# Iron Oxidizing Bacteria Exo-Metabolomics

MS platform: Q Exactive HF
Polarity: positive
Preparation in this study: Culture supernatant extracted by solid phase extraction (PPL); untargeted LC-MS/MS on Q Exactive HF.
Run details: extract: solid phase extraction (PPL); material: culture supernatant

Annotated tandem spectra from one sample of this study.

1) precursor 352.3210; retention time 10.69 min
95.0860;999 C7H11+,81.0705;842 C6H9+,67.0549;526 C5H7+,109.1016;524 C8H13+,335.2945;401 C22H39O2+ (NH3 lost),69.0705;382 C5H9+,83.0861;358 C6H11+,123.1171;240 C9H15+,97.1016;189 C7H13+,121.1013;185 C9H13+,93.0703;152 C7H9+,57.0705;147 C4H9+,135.1169;147 C10H15+,55.0549;142 C4H7+,107.0859;138 C8H11+,317.2835;127,153.1275;109 C10H17O+ (C12H25NO lost),71.0862;109 C5H11+,79.0549;88 C6H7+,137.1326;80 C10H17+,55.0186;80 C3H3O+,307.2991;79
Annotation: The ion is C22H42NO2+. Class: Fatty Acyls. Confidence 1.00.

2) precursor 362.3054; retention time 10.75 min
233.1536;999 C15H21O2+ (C8H19N lost),362.3052;779 precursor,57.0706;158 C4H9+,177.0910;88 C11H13O2+ (C12H27N lost),306.2427;74 C19H32NO2+ (C4H8 lost),130.1592;57 C8H20N+,156.1385;40 C9H18NO+,74.0970;37,167.9936;33,86.0969;26
Annotation: The ion is C23H40NO2+. Confidence 1.00.

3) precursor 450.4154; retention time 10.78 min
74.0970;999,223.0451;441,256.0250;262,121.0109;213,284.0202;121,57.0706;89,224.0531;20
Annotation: No confident match or formula.

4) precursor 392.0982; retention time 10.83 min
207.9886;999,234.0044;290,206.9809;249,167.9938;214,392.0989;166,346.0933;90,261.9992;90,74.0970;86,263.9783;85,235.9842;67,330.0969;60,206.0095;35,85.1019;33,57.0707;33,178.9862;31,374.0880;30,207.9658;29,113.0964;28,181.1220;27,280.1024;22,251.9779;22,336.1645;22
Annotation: No annotation.

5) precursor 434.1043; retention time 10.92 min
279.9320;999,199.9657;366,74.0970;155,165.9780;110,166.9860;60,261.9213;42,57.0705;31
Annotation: No confident match or formula.

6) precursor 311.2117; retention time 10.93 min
311.2117;999 precursor,255.1492;609 C16H19N2O+ (C4H8 lost),95.0496;317 C6H7O+,105.0451;245 C6H5N2+,57.0706;229 C4H9+,53.0392;116 C4H5+,199.0871;65 C12H11N2O+ (C8H16 lost),77.0391;34 C6H5+,255.1188;32,83.0858;30 C6H11+,100.1125;28 C6H14N+,303.3360;27,55.0548;24,93.0699;21,177.1020;21,91.0548;16,293.1890;16,181.1044;15,149.0957;15,90.9097;14,106.8641;14,74.0970;14
Annotation: The ion is C20H27N2O+. Confidence 0.99.

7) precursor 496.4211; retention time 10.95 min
89.0602;999,74.0970;570,57.0706;345 C4H9+,133.0860;339,71.0862;300 C5H11+,85.1017;241 C6H13+,177.1124;98,73.0655;73 C4H9O+,99.1173;43 C7H15+,97.1017;43 C7H13+,87.0447;37,69.0705;37,107.0706;32,83.0861;30,111.1170;22
Annotation: The ion is C26H58NO7+. Confidence 0.96.

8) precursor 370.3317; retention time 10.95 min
74.0971;999 C4H12N+,240.1959;973 C14H26NO2+ (C8H18O lost),212.2008;817 C13H26NO+ (C9H18O2 lost),130.1592;232 C8H20N+,217.9972;215,57.0706;203 C4H9+,258.2072;94 C14H28NO3+ (C8H16 lost),71.0861;77 C5H11+,303.3250;66
Annotation: Ion C22H44NO3+, likely [M+H]+ of C22H43NO3; structure open. Class: Fatty Acyls. Confidence 0.92.

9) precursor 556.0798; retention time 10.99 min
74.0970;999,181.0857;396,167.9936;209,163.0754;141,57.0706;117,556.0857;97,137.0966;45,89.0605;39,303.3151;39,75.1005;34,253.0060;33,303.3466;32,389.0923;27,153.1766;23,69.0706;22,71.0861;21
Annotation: Unknown.

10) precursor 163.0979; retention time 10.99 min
122.0715;999 C6H8N3+ (C2H3N lost),163.0984;809 precursor,81.0453;724 C4H5N2+ (C4H6N2 lost),54.0345;674 C3H4N+ (C5H7N3 lost),136.0870;382 C7H10N3+ (HCN lost),95.0608;116 C5H7N2+ (C3H4N2 lost),140.0818;103,82.0531;78,123.0793;70,133.0760;53,147.0920;42,148.0997;33,83.0605;24,121.0646;24,68.0498;23,121.0762;20
Annotation: The ion is C8H11N4+. Confidence 1.00.

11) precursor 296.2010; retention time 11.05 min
296.2008;999 precursor,240.1382;395 C16H18NO+ (C4H8 lost),228.1383;141 C15H18NO+ (C5H8 lost),57.0706;115 C4H9+,268.2054;72,74.0969;70 C4H12N+,253.1456;65,183.1039;56 C13H13N+•,86.0967;49 C5H12N+,213.1144;48 C14H15NO+•,239.1300;44,135.0803;44 C9H11O+ (C11H15N lost),121.1012;43 C9H13+ (C11H13NO lost),109.1011;39 C8H13+ (C12H13NO lost),175.1483;33 C13H19+ (C7H7NO lost),147.0806;32 C10H11O+ (C10H15N lost),238.1230;30 C16H16NO+ (C4H10 lost),69.0705;28 C5H9+,128.1435;28 C8H18N+ (C12H8O lost),83.0857;27 C6H11+,129.1467;26,281.1774;26
Annotation: The ion is C20H26NO+. Confidence 1.00.

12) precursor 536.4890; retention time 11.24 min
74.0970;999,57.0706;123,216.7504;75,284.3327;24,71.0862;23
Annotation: Unknown.
